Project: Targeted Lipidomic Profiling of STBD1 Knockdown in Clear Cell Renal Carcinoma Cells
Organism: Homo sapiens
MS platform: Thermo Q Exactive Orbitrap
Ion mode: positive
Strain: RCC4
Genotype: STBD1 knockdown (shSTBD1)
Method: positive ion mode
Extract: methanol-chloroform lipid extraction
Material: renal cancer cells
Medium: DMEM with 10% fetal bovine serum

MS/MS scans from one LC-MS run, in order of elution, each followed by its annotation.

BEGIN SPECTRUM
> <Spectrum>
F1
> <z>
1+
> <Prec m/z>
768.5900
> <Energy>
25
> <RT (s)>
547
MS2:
(86.0971 | 5) <C5H12N+>
(184.0735 | 100) <C5H15NO4P+>
(768.5911 | 3) <precursor>
END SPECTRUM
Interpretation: Lipid: PC O-36:4 (C44H82NO7P, [M+H]+).

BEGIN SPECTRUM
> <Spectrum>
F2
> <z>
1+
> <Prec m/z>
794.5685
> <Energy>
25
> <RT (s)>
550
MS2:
(86.0971 | 5) <C5H12N+>
(184.0736 | 100)
END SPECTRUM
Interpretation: Ion formula C43H82NNaO8P+; adduct and structure open. Another ion of the same compound would help confirm this. Estimated probability 0.98.

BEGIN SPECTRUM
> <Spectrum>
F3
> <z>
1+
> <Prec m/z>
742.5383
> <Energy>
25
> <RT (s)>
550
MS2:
(86.0972 | 5) <C5H12N+>
(184.0736 | 100) <C5H15NO4P+>
(601.5197 | 17)
END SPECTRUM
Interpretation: Ion formula C41H77NO8P+; adduct and structure open. Likely class: Glycerophospholipids. Estimated probability 1.00.

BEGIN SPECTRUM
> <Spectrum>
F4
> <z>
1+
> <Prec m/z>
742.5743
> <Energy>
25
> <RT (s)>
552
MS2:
(86.0971 | 5) <C5H12N+>
(184.0735 | 100) <C5H15NO4P+>
(601.5194 | 15)
(742.5732 | 4) <precursor>
END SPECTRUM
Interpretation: Level 3: PC O-34:3 | C42H80NO7P | [M+H]+.

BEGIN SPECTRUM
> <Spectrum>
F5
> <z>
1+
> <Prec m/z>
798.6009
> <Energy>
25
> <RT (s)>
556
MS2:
(86.0971 | 4) <C5H12N+>
(184.0736 | 100) <C5H15NO4P+>
END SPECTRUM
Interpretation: Ion formula probably C45H85NO8P+.

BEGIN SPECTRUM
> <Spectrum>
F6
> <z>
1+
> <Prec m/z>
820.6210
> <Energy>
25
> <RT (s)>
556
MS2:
(86.0971 | 6) <C5H12N+>
(146.9819 | 3)
(184.0735 | 100) <C5H15NO4P+>
(820.6166 | 4) <precursor>
END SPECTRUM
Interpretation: C48H87NO7P+; most likely C48H86NO7P as [M+H]+. No structure assigned. Estimated probability 0.91.

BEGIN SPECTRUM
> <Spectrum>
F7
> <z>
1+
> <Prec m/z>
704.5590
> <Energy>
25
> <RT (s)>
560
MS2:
(86.0971 | 4)
(184.0735 | 100) <C5H15NO4P+>
(563.5040 | 6)
END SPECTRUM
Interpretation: [M+H]+ of PC O-31:1, C39H78NO7P. Estimated probability 0.99.

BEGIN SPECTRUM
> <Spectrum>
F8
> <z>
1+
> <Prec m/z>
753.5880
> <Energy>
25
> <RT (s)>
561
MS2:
(86.0971 | 5) <C5H12N+>
(184.0735 | 100)
(570.5228 | 4)
(694.5148 | 4)
END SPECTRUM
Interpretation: Ion formula C41H83N2NaO6P+; adduct and structure open. Estimated probability 0.91.

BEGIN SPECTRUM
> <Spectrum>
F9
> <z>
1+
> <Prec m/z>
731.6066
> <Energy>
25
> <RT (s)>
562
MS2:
(86.0971 | 4) <C5H12N+>
(184.0735 | 100) <C5H15NO4P+>
END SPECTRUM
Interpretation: Ion formula C41H84N2O6P+; adduct and structure open. Estimated probability 1.00.

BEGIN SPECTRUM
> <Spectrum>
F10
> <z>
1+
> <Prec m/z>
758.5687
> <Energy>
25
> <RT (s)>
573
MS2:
(86.0971 | 5) <C5H12N+>
(184.0735 | 100) <C5H15NO4P+>
(758.5681 | 4) <precursor>
END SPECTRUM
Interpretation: Lipid: PC 34:2 (C42H80NO8P, [M+H]+).

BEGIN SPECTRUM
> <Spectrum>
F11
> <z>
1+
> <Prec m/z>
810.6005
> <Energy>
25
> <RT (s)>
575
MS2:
(86.0971 | 5) <C5H12N+>
(184.0735 | 100) <C5H15NO4P+>
(810.5985 | 5) <precursor>
END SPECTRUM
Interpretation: phosphatidylcholine; PC 38:4; C46H84NO8P; [M+H]+.

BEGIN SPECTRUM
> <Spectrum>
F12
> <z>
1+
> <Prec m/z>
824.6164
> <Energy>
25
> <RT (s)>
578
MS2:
(86.0971 | 16) <C5H12N+>
(162.9559 | 31)
(184.0735 | 100) <C5H15NO4P+>
(765.4841 | 17)
END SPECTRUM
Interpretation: Ion formula C47H87NO8P+; adduct and structure open. Estimated probability 0.99.

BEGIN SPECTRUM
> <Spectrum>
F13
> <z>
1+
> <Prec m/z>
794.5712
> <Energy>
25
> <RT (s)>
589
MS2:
(81.0706 | 6) <C6H9+>
(86.0971 | 4) <C5H12N+>
(91.0549 | 4)
(93.0705 | 3)
(95.0861 | 7) <C7H11+>
(97.1017 | 3)
(109.1016 | 4) <C8H13+>
(119.0860 | 4)
(184.0735 | 100) <C5H15NO4P+>
(367.3209 | 6)
(653.5508 | 71)
END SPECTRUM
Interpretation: Ion formula C45H81NO8P+; adduct and structure open. Estimated probability 1.00.

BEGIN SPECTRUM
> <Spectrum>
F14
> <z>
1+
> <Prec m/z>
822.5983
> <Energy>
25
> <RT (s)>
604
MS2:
(86.0971 | 7) <C5H12N+>
(146.9819 | 11) <C2H5NaO4P+>
(184.0735 | 100)
(639.5328 | 8)
(763.5255 | 5)
END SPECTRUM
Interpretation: Ion formula C45H86NNaO8P+; adduct and structure open. Another ion of the same compound would help confirm this. Estimated probability 0.98.

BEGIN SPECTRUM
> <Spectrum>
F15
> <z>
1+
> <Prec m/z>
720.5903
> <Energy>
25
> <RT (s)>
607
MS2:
(86.0971 | 4) <C5H12N+>
(184.0735 | 100) <C5H15NO4P+>
END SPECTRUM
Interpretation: Ion formula C40H83NO7P+; adduct and structure open. Estimated probability 1.00.

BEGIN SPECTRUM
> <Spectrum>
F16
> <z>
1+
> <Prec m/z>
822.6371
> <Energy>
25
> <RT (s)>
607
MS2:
(86.0971 | 9) <C5H12N+>
(146.9819 | 17)
(184.0735 | 100) <C5H15NO4P+>
(617.5506 | 4)
(639.5328 | 12)
(763.5249 | 7)
END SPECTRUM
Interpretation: C48H89NO7P+; most likely C48H88NO7P as [M+H]+. No structure assigned. Estimated probability 0.97.

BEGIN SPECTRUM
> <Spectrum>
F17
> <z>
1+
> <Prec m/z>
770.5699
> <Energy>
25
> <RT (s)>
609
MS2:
(86.0971 | 5) <C5H12N+>
(184.0736 | 100) <C5H15NO4P+>
(629.5505 | 5)
END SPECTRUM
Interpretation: Ion formula C43H81NO8P+; adduct and structure open. Estimated probability 1.00.

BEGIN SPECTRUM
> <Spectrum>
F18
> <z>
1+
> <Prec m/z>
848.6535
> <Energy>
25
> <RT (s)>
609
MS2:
(86.0972 | 4) <C5H12N+>
(184.0736 | 100) <C5H15NO4P+>
(848.6592 | 4) <precursor>
END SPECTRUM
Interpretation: C50H91NO7P+; most likely C50H90NO7P as [M+H]+. No structure assigned. Estimated probability 0.96.

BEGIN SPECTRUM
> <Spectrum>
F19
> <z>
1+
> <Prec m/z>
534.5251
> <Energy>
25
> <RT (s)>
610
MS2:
(250.2531 | 13)
(252.2689 | 11) <C17H34N+>
(264.2687 | 100)
(278.2850 | 3)
(282.2794 | 15)
(534.5239 | 6) <precursor>
END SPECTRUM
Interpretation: Level 3: Cer 18:1;O2/17:0 | C35H69NO3 | [M+H-H2O]+.

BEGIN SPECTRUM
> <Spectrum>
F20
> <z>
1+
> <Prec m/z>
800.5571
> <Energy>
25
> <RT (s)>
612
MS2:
(86.0971 | 4) <C5H12N+>
(184.0735 | 100)
END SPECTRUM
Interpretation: Ion formula C45H80NNaO7P+; adduct and structure open. Another ion of the same compound would help confirm this. Estimated probability 0.97.
